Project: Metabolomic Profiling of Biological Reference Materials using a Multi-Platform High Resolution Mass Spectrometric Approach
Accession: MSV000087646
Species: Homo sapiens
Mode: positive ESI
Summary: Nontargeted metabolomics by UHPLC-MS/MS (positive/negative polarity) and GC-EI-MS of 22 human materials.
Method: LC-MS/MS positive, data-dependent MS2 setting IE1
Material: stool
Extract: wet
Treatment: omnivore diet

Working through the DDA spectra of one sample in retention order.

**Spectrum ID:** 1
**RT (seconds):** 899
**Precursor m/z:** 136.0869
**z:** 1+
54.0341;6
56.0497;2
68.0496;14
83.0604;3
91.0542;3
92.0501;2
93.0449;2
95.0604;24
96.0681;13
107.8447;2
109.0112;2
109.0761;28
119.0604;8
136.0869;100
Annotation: Composition C7H10N3+; not identified further.
Assigned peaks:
  m/z 136.0869 C7H10N3+ precursor
  m/z 119.0604 C7H7N2+ loss of NH3
  m/z 109.0761 C6H9N2+ loss of HCN
  m/z 95.0604 C5H7N2+ loss of C2H3N
  m/z 93.0449 C5H5N2+ loss of C2H5N
  m/z 92.0501 C6H6N+ loss of CH4N2
  m/z 83.0604 C4H7N2+ loss of C3H3N
  m/z 68.0496 C4H6N+ loss of C3H4N2
  m/z 56.0497 C3H6N+ loss of C4H4N2
  m/z 54.0341 C3H4N+ loss of C4H6N2

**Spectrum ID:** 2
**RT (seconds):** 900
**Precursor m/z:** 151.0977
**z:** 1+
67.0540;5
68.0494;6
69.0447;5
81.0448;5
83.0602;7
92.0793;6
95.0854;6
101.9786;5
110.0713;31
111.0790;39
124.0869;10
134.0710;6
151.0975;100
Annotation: Composition C7H11N4+; not identified further.
Assigned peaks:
  m/z 151.0975 C7H11N4+ precursor
  m/z 134.0710 C7H8N3+ loss of NH3
  m/z 124.0869 C6H10N3+ loss of HCN
  m/z 110.0713 C5H8N3+ loss of C2H3N
  m/z 83.0602 C4H7N2+ loss of C3H4N2
  m/z 81.0448 C4H5N2+ loss of C3H6N2
  m/z 69.0447 C3H5N2+ loss of C4H6N2
  m/z 68.0494 C4H6N+ loss of C3H5N3
  m/z 67.0540 C5H7+ loss of C2H4N4

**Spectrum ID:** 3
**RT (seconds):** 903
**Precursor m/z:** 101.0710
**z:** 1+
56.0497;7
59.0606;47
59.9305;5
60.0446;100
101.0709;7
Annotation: Composition C4H9N2O+; not identified further.
Assigned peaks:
  m/z 101.0709 C4H9N2O+ precursor
  m/z 60.0446 C2H6NO+ loss of C2H3N
  m/z 59.0606 C2H7N2+ loss of C2H2O
  m/z 56.0497 C3H6N+ loss of CH3NO

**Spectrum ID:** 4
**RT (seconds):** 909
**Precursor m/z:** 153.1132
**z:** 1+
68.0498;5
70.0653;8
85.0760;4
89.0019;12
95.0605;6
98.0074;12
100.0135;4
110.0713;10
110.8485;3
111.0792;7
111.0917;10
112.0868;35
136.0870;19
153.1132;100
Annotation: Composition C7H13N4+; not identified further.
Assigned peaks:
  m/z 153.1132 C7H13N4+ precursor
  m/z 136.0870 C7H10N3+ loss of NH3
  m/z 112.0868 C5H10N3+ loss of C2H3N
  m/z 111.0917 C6H11N2+ loss of CH2N2
  m/z 110.0713 C5H8N3+ loss of C2H5N
  m/z 95.0605 C5H7N2+ loss of C2H6N2
  m/z 85.0760 C4H9N2+ loss of C3H4N2
  m/z 70.0653 C4H8N+ loss of C3H5N3
  m/z 68.0498 C4H6N+ loss of C3H7N3

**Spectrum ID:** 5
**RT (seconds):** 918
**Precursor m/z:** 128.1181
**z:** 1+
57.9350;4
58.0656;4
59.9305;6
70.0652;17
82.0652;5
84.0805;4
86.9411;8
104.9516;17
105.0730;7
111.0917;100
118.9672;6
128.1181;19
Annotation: Composition C6H14N3+; not identified further.
Assigned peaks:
  m/z 128.1181 C6H14N3+ precursor
  m/z 111.0917 C6H11N2+ loss of NH3
  m/z 84.0805 C5H10N+ loss of CH4N2
  m/z 82.0652 C5H8N+ loss of CH6N2
  m/z 70.0652 C4H8N+ loss of C2H6N2
  m/z 58.0656 C3H8N+ loss of C3H6N2

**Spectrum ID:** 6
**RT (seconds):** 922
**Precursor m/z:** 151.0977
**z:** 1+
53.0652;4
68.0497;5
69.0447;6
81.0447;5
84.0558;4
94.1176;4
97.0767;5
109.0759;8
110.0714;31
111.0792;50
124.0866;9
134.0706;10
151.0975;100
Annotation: Composition C7H11N4+; not identified further.
Assigned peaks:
  m/z 151.0975 C7H11N4+ precursor
  m/z 134.0706 C7H8N3+ loss of NH3
  m/z 124.0866 C6H10N3+ loss of HCN
  m/z 110.0714 C5H8N3+ loss of C2H3N
  m/z 109.0759 C6H9N2+ loss of CH2N2
  m/z 97.0767 C5H9N2+ loss of C2H2N2
  m/z 84.0558 C3H6N3+ loss of C4H5N
  m/z 81.0447 C4H5N2+ loss of C3H6N2
  m/z 69.0447 C3H5N2+ loss of C4H6N2
  m/z 68.0497 C4H6N+ loss of C3H5N3

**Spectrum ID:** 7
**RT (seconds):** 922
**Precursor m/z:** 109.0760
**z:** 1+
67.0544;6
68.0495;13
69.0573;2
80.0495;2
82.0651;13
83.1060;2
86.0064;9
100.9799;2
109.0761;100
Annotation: Composition C6H9N2+; not identified further. Likely class: Diazines.
Assigned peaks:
  m/z 109.0761 C6H9N2+ precursor
  m/z 82.0651 C5H8N+ loss of HCN
  m/z 80.0495 C5H6N+ loss of CH3N
  m/z 68.0495 C4H6N+ loss of C2H3N
  m/z 67.0544 C5H7+ loss of CH2N2

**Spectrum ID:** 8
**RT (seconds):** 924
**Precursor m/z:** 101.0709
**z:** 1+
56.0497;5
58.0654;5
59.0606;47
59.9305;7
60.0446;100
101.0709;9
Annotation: Composition C4H9N2O+; not identified further.
Assigned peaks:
  m/z 101.0709 C4H9N2O+ precursor
  m/z 60.0446 C2H6NO+ loss of C2H3N
  m/z 59.0606 C2H7N2+ loss of C2H2O
  m/z 58.0654 C3H8N+ loss of HNCO
  m/z 56.0497 C3H6N+ loss of CH3NO

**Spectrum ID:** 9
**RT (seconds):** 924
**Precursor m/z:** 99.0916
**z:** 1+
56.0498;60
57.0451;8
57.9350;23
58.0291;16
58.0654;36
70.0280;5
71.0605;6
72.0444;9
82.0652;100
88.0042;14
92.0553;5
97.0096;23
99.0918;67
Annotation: Composition C5H11N2+; not identified further.
Assigned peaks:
  m/z 99.0918 C5H11N2+ precursor
  m/z 82.0652 C5H8N+ loss of NH3
  m/z 71.0605 C3H7N2+ loss of C2H4
  m/z 58.0654 C3H8N+ loss of C2H3N
  m/z 57.0451 C2H5N2+ loss of C3H6
  m/z 56.0498 C3H6N+ loss of C2H5N

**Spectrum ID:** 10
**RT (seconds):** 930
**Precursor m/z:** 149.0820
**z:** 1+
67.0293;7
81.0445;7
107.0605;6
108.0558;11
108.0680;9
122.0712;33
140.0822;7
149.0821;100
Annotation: Composition C7H9N4+; not identified further.
Assigned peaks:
  m/z 149.0821 C7H9N4+ precursor
  m/z 122.0712 C6H8N3+ loss of HCN
  m/z 108.0680 C6H8N2+•
  m/z 108.0558 C5H6N3+ loss of C2H3N
  m/z 107.0605 C6H7N2+ loss of CH2N2
  m/z 81.0445 C4H5N2+ loss of C3H4N2
  m/z 67.0293 C3H3N2+ loss of C4H6N2

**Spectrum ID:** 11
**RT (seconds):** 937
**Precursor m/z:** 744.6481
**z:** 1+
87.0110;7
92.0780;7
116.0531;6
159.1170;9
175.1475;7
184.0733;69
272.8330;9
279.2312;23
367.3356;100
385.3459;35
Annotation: No annotation.

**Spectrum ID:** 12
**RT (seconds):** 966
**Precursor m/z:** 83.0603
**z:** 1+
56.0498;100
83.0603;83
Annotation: C4H7N2+; most likely C4H6N2 as [M+H]+. No structure assigned. Likely class: Azoles.
Assigned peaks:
  m/z 83.0603 C4H7N2+ precursor
  m/z 56.0498 C3H6N+ loss of HCN
Chance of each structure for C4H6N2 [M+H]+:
  Fomepizole, Cc1cn[nH]c1: 41%
  1-Methylimidazole, Cn1ccnc1: 8%
  4-methylimidazole, Cc1cnc[nH]1: 6%
  not listed: 45%

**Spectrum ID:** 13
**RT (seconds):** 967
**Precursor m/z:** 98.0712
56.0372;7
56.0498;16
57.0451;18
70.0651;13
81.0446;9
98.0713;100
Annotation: Unknown.

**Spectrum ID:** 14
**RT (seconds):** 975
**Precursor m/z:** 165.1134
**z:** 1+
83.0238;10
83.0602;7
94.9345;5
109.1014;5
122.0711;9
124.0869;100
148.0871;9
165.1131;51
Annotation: Composition C8H13N4+; not identified further.
Assigned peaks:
  m/z 165.1131 C8H13N4+ precursor
  m/z 148.0871 C8H10N3+ loss of NH3
  m/z 124.0869 C6H10N3+ loss of C2H3N
  m/z 122.0711 C6H8N3+ loss of C2H5N
  m/z 83.0602 C4H7N2+ loss of C4H6N2

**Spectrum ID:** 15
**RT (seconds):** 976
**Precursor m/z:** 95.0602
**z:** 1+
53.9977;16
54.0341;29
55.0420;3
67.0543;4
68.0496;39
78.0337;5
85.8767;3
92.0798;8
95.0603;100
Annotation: Composition C5H7N2+; not identified further.
Assigned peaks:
  m/z 95.0603 C5H7N2+ precursor
  m/z 78.0337 C5H4N+ loss of NH3
  m/z 68.0496 C4H6N+ loss of HCN
  m/z 54.0341 C3H4N+ loss of C2H3N

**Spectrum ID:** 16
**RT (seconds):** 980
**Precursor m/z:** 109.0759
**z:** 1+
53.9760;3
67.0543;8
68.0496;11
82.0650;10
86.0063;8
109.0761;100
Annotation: Composition C6H9N2+; not identified further.
Assigned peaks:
  m/z 109.0761 C6H9N2+ precursor
  m/z 82.0650 C5H8N+ loss of HCN
  m/z 68.0496 C4H6N+ loss of C2H3N
  m/z 67.0543 C5H7+ loss of CH2N2

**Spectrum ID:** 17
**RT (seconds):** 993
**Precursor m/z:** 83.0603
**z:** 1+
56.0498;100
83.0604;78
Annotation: C4H7N2+; most likely C4H6N2 as [M+H]+. No structure assigned. Likely class: Azoles.
Assigned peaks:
  m/z 83.0604 C4H7N2+ precursor
  m/z 56.0498 C3H6N+ loss of HCN
Chance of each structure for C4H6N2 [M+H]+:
  Fomepizole, Cc1cn[nH]c1: 33%
  4-methylimidazole, Cc1cnc[nH]1: 6%
  N-methylpyrazole, Cn1cccn1: 3%
  not listed: 58%

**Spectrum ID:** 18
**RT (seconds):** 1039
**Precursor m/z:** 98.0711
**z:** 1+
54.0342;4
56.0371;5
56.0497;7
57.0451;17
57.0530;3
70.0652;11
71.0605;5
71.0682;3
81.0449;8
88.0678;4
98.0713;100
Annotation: Composition C4H8N3+; not identified further.
Assigned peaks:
  m/z 98.0713 C4H8N3+ precursor
  m/z 81.0449 C4H5N2+ loss of NH3
  m/z 71.0605 C3H7N2+ loss of HCN
  m/z 57.0451 C2H5N2+ loss of C2H3N
  m/z 56.0497 C3H6N+ loss of CH2N2
  m/z 54.0342 C3H4N+ loss of CH4N2

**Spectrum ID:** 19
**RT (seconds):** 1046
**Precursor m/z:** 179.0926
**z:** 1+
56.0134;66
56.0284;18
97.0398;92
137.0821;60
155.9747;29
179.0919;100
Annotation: C8H11N4O+; most likely C8H10N4O as [M+H]+. No structure assigned.
Assigned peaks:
  m/z 179.0919 C8H11N4O+ precursor
  m/z 137.0821 C6H9N4+ loss of C2H2O
  m/z 97.0398 C4H5N2O+ loss of C4H6N2
  m/z 56.0134 C2H2NO+
